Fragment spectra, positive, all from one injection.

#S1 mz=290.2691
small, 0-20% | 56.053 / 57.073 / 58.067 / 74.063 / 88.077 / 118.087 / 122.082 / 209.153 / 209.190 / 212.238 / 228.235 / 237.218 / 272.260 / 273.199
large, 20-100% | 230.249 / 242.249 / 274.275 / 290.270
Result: The ion is C16H36NO3+. Class: Organonitrogen compounds. RT 49 s.
Peak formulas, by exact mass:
  118.087 = C5H12NO2+ (loss of C11H24O)
  122.082 = C4H12NO3+ (loss of C12H24)
  209.190 = C14H25O+ (loss of C2H11NO2)
  212.238 = C14H30N+ (loss of C2H6O3)
  230.249 = C14H32NO+ (loss of C2H4O2)
  242.249 = C15H32NO+ (loss of CH4O2)
  272.260 = C16H34NO2+ (loss of H2O)
  290.270 = C16H36NO3+ precursor

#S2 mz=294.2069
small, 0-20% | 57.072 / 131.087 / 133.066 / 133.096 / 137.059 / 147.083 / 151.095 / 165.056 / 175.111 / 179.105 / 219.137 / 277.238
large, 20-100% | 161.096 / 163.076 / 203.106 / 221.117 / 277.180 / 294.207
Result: The ion is C17H28NO3+. RT 56 s.
Peak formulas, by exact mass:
  161.096 = C11H13O+ (loss of C6H15NO2)
  163.076 = C10H11O2+ (loss of C7H17NO)
  165.056 = C9H9O3+ (loss of C8H19N)
  175.111 = C12H15O+ (loss of C5H13NO2)
  221.117 = C13H17O3+ (loss of C4H11N)
  277.180 = C17H25O3+ (loss of NH3)
  294.207 = C17H28NO3+ precursor

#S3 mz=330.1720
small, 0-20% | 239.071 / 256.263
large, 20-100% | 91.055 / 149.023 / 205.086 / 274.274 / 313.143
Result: [M+NH4]+ of C19H20O4: Benzyl butyl phthalate, CCCCOC(=O)c1ccccc1C(=O)OCc1ccccc1, or an isomer much like it. Class: Benzene and substituted derivatives. RT 61 s.
Peak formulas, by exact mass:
  91.055 = C7H7+
  149.023 = C8H5O3+ (loss of C11H19NO)
  205.086 = C12H13O3+ (loss of C7H11NO)
  313.143 = C19H21O4+ (loss of NH3)
Candidates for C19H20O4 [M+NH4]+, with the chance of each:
  Benzyl butyl phthalate, CCCCOC(=O)c1ccccc1C(=O)OCc1ccccc1 0.96
  none of these 0.04

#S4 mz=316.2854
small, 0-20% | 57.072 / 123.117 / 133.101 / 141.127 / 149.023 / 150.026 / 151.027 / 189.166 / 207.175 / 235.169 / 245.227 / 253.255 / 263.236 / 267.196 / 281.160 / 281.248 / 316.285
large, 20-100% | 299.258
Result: Ion C18H38NO3+, likely [M+NH4]+ of C18H34O3; structure open. RT 64 s.
Peak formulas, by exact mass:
  245.227 = C18H29+ (loss of H9NO3)
  263.236 = C18H31O+ (loss of 2 H2O + NH3)
  281.248 = C18H33O2+ (loss of H2O + NH3)
  299.258 = C18H35O3+ (loss of NH3)
  316.285 = C18H38NO3+ precursor
Candidates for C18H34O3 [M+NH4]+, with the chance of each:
  10-Oxooctadecanoic acid, CCCCCCCCC(=O)CCCCCCCCC(=O)O 0.11
  FA 18:1+1O, CCCCCCCCC1OC1CCCCCCCC(=O)O 0.11
  9-Oxooctadecanoic acid, CCCCCCCCCC(=O)CCCCCCCC(=O)O 0.10
  12-Oxooctadecanoic acid, CCCCCCC(=O)CCCCCCCCCCC(=O)O 0.04
  11-Oxooctadecanoic acid, CCCCCCCC(=O)CCCCCCCCCC(=O)O 0.04
  none of these 0.60

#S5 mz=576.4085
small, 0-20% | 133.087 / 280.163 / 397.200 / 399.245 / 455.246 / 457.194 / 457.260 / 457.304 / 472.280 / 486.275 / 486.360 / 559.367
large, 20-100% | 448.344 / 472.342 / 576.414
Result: Not annotated. RT 71 s.

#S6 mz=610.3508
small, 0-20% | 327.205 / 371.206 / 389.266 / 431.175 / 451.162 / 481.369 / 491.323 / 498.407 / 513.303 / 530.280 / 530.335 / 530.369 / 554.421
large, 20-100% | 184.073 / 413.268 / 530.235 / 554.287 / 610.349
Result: PC 24:6, C32H52NO8P, [M+H]+; phosphatidylcholine by its class-specific fragments. RT 78 s.
Peak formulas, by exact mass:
  184.073 = C9H12O4+•
  513.303 = C30H44NO4P+•
  530.280 = C30H43O6P+•
  554.287 = C28H45NO8P+ (loss of C4H8)
  610.349 = C32H53NO8P+ precursor

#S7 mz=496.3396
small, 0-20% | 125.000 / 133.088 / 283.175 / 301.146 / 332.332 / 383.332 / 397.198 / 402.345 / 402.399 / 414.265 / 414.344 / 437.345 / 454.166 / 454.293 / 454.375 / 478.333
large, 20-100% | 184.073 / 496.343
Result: The ion is C24H51NO7P+. Class: Glycerophospholipids. RT 83 s.
Peak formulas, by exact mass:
  125.000 = C2H6O4P+
  184.073 = C5H15NO4P+
  332.332 = C23H42N+ (loss of CH9O7P)
  496.343 = C24H51NO7P+ precursor

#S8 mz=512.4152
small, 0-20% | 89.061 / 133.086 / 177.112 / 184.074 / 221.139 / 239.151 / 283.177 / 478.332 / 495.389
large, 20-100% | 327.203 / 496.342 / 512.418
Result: Ion C26H58NO8+, likely [M+NH4]+ of C26H54O8; structure open. Class: Organooxygen compounds. RT 94 s.
Peak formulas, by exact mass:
  133.086 = C6H13O3+
  177.112 = C8H17O4+
  283.177 = C12H27O7+
  327.203 = C14H31O8+ (loss of C12H27N)
  495.389 = C26H55O8+ (loss of NH3)
  512.418 = C26H58NO8+ precursor
Candidates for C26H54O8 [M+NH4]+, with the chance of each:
  Dodecylheptaglycol, CCCCCCCCCCCCOCCOCCOCCOCCOCCOCCOCCO 0.24
  CCCCCCCCCCC(C)OCCOCCOCCOCCOCCOCCOCCO (in silico) 0.04
  CCCCCCCC(CCCC)OCCOCCOCCOCCOCCOCCOCCO 0.04
  none of these 0.68

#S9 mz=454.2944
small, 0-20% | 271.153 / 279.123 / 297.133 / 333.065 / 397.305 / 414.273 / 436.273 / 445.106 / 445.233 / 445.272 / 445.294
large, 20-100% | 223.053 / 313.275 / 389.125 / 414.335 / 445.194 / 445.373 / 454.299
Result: Level 3: LPE 16:0 | C21H44NO7P | [M+H]+. RT 98 s.
Peak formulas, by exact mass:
  223.053 = C11H12O3P+
  313.275 = C19H37O3+ (loss of C2H8NO4P)
  454.299 = C21H45NO7P+ precursor

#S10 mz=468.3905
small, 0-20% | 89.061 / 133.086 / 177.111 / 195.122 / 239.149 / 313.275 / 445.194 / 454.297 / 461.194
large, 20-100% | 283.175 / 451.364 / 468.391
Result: Ion C24H54NO7+, likely [M+NH4]+ of C24H50O7; structure open. Class: Organooxygen compounds. RT 98 s.
Peak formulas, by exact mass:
  283.175 = C12H27O7+ (loss of C12H27N)
  451.364 = C24H51O7+ (loss of NH3)
  468.391 = C24H54NO7+ precursor
Candidates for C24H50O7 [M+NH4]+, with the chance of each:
  Hexaethylene glycol monododecyl ether, CCCCCCCCCCCCOCCOCCOCCOCCOCCOCCO 0.45
  CCCCCCCCCCC(C)OCCOCCOCCOCCOCCOCCO (in silico) 0.04
  CCCCCCCC(CCCC)OCCOCCOCCOCCOCCOCCO 0.03
  none of these 0.48

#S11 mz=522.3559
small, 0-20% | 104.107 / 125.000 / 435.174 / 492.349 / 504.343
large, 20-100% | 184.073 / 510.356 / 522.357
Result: lysophosphatidylcholine; LPC 18:1; C26H52NO7P; [M+H]+. RT 101 s.
Peak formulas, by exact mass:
  184.073 = C5H15NO4P+
  522.357 = C26H53NO7P+ precursor

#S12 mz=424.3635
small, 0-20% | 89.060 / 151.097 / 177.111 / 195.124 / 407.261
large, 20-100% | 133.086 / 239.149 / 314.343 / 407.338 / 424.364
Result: The ion is C22H50NO6+. Class: Organooxygen compounds. RT 103 s.
Peak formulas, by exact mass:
  239.149 = C10H23O6+ (loss of C12H27N)
  314.343 = C20H44NO+ (loss of C2H6O5)
  407.338 = C22H47O6+ (loss of NH3)
  424.364 = C22H50NO6+ precursor

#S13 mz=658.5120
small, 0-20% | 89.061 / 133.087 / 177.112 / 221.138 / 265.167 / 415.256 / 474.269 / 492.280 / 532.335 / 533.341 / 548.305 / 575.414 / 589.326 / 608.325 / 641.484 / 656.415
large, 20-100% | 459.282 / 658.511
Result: Ion C33H72NO11+, likely [M+NH4]+ of C33H68O11; structure open. RT 114 s.
Peak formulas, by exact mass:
  133.087 = C6H13O3+
  177.112 = C8H17O4+
  415.256 = C18H39O10+
  459.282 = C20H43O11+ (loss of C13H29N)
  641.484 = C33H69O11+ (loss of NH3)
  658.511 = C33H72NO11+ precursor
Candidates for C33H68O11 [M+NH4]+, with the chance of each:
  CCCCCCCCCCCC(C)OCCOCCOCCOCCOCCOCCOCCOCCOCCOCCO 0.13
  C13-Alcohol-10-ethoxylate, CCCCCCCCCCCCCOCCOCCOCCOCCOCCOCCOCCOCCOCCOCCO 0.07
  none of these 0.80

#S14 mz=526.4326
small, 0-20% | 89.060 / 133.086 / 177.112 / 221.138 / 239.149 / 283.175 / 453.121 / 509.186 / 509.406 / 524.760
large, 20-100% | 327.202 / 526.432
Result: Ion C27H60NO8+, likely [M+NH4]+ of C27H56O8; structure open. Class: Organooxygen compounds. RT 120 s.
Peak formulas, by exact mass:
  283.175 = C12H27O7+
  327.202 = C14H31O8+ (loss of C13H29N)
  509.406 = C27H57O8+ (loss of NH3)
  526.432 = C27H60NO8+ precursor

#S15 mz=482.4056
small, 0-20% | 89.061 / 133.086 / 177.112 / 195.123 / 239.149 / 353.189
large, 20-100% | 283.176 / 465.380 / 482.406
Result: Ion C25H56NO7+, likely [M+NH4]+ of C25H52O7; structure open. Class: Organooxygen compounds. RT 121 s.
Peak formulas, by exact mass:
  283.176 = C12H27O7+ (loss of C13H29N)
  465.380 = C25H53O7+ (loss of NH3)
  482.406 = C25H56NO7+ precursor
Candidates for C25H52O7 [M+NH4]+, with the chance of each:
  CCCCCCCCCCCCCOCCOCCOCCOCCOCCOCCO 0.22
  CCCCCCCCCCCC(C)OCCOCCOCCOCCOCCOCCO (in silico) 0.10
  none of these 0.68

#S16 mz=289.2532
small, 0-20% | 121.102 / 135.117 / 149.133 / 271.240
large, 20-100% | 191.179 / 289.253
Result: The ion is C20H33O+. RT 126 s.
Peak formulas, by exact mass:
  121.102 = C9H13+ (loss of C11H20O)
  135.117 = C10H15+ (loss of C10H18O)
  149.133 = C11H17+ (loss of C9H16O)
  191.179 = C14H23+ (loss of C6H10O)
  289.253 = C20H33O+ precursor

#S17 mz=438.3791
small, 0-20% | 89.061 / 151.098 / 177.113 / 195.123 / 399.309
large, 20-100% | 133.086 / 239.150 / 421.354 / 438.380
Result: Ion C23H52NO6+, likely [M+NH4]+ of C23H48O6; structure open. Class: Organooxygen compounds. RT 129 s.
Peak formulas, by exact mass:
  239.150 = C10H23O6+ (loss of C13H29N)
  421.354 = C23H49O6+ (loss of NH3)
  438.380 = C23H52NO6+ precursor
Candidates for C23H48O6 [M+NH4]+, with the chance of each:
  2-[2-[2-[2-(2-tridecoxyethoxy)ethoxy]ethoxy]ethoxy]ethanol, CCCCCCCCCCCCCOCCOCCOCCOCCOCCO 0.20
  CCCCCCCCCCCC(C)OCCOCCOCCOCCOCCO (in silico) 0.08
  CC(C)CC(C)CCCC(C)CCOCCOCCOCCOCCOCCO 0.03
  none of these 0.69

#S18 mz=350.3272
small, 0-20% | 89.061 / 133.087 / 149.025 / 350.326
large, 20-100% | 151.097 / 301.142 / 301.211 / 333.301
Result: Ion C19H44NO4+, likely [M+NH4]+ of C19H40O4; structure open. Class: Organooxygen compounds. RT 134 s.
Peak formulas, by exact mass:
  151.097 = C6H15O4+ (loss of C13H29N)
  333.301 = C19H41O4+ (loss of NH3)
  350.326 = C19H44NO4+ precursor
Candidates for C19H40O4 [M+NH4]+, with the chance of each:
  2-[2-(2-tridecoxyethoxy)ethoxy]ethanol, CCCCCCCCCCCCCOCCOCCOCCO 0.50
  none of these 0.50

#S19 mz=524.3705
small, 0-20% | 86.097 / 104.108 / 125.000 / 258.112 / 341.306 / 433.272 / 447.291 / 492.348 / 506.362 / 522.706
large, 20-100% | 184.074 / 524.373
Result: Lipid: LPC 18:0 (C26H54NO7P, [M+H]+). RT 142 s.
Peak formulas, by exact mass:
  104.108 = C5H14NO+
  184.074 = C5H15NO4P+
  341.306 = C21H41O3+ (loss of C5H14NO4P)
  492.348 = C25H51NO6P+ (loss of CH4O)
  506.362 = C26H53NO6P+ (loss of H2O)
  524.373 = C26H55NO7P+ precursor

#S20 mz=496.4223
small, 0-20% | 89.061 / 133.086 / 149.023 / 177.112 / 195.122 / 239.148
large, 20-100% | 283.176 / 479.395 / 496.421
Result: Ion C26H58NO7+, likely [M+NH4]+ of C26H54O7; structure open. Class: Organooxygen compounds. RT 147 s.
Peak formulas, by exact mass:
  283.176 = C12H27O7+
  479.395 = C26H55O7+ (loss of NH3)
  496.421 = C26H58NO7+ precursor
Candidates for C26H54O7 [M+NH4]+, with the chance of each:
  3,6,9,12,15,18-Hexaoxadotriacontan-1-ol, CCCCCCCCCCCCCCOCCOCCOCCOCCOCCOCCO 0.30
  CCCCCCCCCCCCC(C)OCCOCCOCCOCCOCCOCCO (in silico) 0.07
  none of these 0.63

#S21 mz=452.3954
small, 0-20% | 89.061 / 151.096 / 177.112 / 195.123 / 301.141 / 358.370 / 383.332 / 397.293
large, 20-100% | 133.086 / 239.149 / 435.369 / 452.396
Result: Ion C24H54NO6+, likely [M+NH4]+ of C24H50O6; structure open. Class: Organooxygen compounds. RT 149 s.
Peak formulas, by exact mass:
  239.149 = C10H23O6+
  435.369 = C24H51O6+ (loss of NH3)
  452.396 = C24H54NO6+ precursor
Candidates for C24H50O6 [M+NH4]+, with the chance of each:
  CCCCCCCCCCCCCCOCCOCCOCCOCCOCCO 0.43
  CCCCCCCCCCCCC(C)OCCOCCOCCOCCOCCO (in silico) 0.05
  none of these 0.52

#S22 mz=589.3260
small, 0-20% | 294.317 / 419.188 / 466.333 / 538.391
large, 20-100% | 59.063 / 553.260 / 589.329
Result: No annotation. RT 171 s.

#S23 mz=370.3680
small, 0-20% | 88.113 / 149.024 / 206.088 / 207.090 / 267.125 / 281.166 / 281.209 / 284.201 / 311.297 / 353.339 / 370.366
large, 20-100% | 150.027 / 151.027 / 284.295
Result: The ion is C23H48NO2+. RT 177 s.
Peak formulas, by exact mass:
  88.113 = C5H14N+
  284.295 = C18H38NO+ (loss of C5H10O)
  370.366 = C23H48NO2+ precursor

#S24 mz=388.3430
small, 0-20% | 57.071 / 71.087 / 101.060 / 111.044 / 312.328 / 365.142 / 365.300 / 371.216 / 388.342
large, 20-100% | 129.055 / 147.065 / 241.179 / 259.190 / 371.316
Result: The ion is C22H46NO4+. Class: Fatty Acyls. RT 250 s.
Peak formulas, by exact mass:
  101.060 = C5H9O2+
  111.044 = C6H7O2+
  129.055 = C6H9O3+
  147.065 = C6H11O4+
  259.190 = C14H27O4+ (loss of C8H19N)
  312.328 = C20H42NO+ (loss of C2H4O3)
  371.316 = C22H43O4+ (loss of NH3)
  388.342 = C22H46NO4+ precursor

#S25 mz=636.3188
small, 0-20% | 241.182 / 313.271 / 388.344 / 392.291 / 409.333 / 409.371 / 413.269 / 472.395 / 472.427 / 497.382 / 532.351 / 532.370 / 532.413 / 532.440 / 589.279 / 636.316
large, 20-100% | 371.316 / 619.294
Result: Level 4: C30H52KN3O7P+. RT 251 s.
Peak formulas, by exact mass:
  241.182 = C14H25O3+
  371.316 = C22H43O4+
  392.291 = C22H38N3O3+
  409.333 = C25H45O4+
  589.279 = C29H47KN2O6P+ (loss of CH5NO)
  619.294 = C30H49KN2O7P+ (loss of NH3)
  636.316 = C30H52KN3O7P+ precursor

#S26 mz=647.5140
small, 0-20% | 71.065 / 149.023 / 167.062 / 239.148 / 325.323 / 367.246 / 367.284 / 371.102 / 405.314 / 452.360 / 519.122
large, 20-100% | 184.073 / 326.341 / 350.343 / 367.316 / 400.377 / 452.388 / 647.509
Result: Level 3: SM 30:1;O2 | C35H71N2O6P | [M+H]+. RT 259 s.
Peak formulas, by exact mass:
  149.023 = C8H5O3+
  184.073 = C5H15NO4P+
  325.323 = C20H41N2O+
  326.341 = C21H44NO+
  350.343 = C23H44NO+
  405.314 = C22H46O4P+
  452.388 = C24H55NO4P+ (loss of C11H17NO2)
  647.509 = C35H72N2O6P+ precursor

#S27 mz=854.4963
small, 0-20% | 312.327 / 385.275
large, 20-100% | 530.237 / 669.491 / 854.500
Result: Level 3: PS 42:11 | C48H72NO10P | [M+H]+. RT 265 s.
Peak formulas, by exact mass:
  312.327 = C20H42NO+
  385.275 = C25H37O3+
  669.491 = C45H65O4+ (loss of C3H8NO6P)
  854.500 = C48H73NO10P+ precursor

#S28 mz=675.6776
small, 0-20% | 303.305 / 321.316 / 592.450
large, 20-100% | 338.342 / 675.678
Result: The ion is C44H87N2O2+. Class: Fatty Acyls. RT 267 s.
Peak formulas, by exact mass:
  303.305 = C22H39+
  321.316 = C22H41O+
  338.342 = C22H44NO+
  675.678 = C44H87N2O2+ precursor

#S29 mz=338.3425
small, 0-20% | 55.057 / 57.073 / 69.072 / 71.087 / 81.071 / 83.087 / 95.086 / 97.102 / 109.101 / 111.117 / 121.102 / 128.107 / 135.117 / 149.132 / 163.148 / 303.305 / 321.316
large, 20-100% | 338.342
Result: The ion is C22H44NO+. Class: Fatty Acyls. RT 270 s.
Peak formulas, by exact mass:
  81.071 = C6H9+
  83.087 = C6H11+
  95.086 = C7H11+
  97.102 = C7H13+
  109.101 = C8H13+
  111.117 = C8H15+
  121.102 = C9H13+
  128.107 = C7H14NO+
  135.117 = C10H15+
  149.132 = C11H17+ (loss of C11H27NO)
  163.148 = C12H19+ (loss of C10H25NO)
  303.305 = C22H39+ (loss of H2O + NH3)
  321.316 = C22H41O+ (loss of NH3)
  338.342 = C22H44NO+ precursor

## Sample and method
Organism or sample type: Mus musculus
Genotype: Abca1/Abcg1 double knockout, rod specific
Material: retinal tissue
Time: 1 year old
Title: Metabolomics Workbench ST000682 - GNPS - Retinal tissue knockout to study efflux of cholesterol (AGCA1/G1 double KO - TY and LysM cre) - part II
Keywords: Metabolomics Workbench, ST000682, MS analysis
